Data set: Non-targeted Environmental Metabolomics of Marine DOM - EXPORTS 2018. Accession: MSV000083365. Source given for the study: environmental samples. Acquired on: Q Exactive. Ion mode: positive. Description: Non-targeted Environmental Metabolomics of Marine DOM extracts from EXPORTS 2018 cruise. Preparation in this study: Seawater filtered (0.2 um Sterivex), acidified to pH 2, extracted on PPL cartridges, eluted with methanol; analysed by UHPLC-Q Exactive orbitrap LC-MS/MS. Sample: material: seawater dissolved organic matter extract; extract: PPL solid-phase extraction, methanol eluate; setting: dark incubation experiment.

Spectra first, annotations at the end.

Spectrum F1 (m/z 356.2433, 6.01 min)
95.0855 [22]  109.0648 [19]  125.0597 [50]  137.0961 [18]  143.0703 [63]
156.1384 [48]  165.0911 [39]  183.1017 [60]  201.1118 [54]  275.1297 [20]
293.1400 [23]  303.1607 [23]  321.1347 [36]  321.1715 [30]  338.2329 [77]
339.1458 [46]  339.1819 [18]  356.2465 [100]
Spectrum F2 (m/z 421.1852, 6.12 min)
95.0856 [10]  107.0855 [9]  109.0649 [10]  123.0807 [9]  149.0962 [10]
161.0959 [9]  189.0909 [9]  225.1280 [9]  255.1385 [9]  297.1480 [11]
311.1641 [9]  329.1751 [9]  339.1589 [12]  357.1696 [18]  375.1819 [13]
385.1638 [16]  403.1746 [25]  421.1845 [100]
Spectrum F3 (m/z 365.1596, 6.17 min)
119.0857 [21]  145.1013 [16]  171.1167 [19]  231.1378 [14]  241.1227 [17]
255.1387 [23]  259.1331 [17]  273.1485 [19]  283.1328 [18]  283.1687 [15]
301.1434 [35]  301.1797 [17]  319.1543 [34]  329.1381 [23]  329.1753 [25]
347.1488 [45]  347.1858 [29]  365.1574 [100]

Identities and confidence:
F1 (356.2433): No annotation.
F2 (421.1852): C22H29O8+; most likely C22H28O8 as [M+H]+. No structure assigned.
Fragment ions: 95.0856: C7H11+; 107.0855: C8H11+; 109.0649: C7H9O+; 149.0962: C10H13O+; 161.0959: C11H13O+; 189.0909: C12H13O2+; 225.1280: C16H17O+; 255.1385: C17H19O2+; 297.1480: C19H21O3+; 311.1641: C20H23O3+; 329.1751: C20H25O4+ (loss of C2H4O4); 339.1589: C21H23O4+ (loss of CH6O4); 357.1696: C21H25O5+ (loss of CH2O2 + H2O); 385.1638: C22H25O6+ (loss of 2 H2O); 403.1746: C22H27O7+ (loss of H2O); 421.1845: C22H29O8+ precursor
F3 (365.1596): Unassigned.
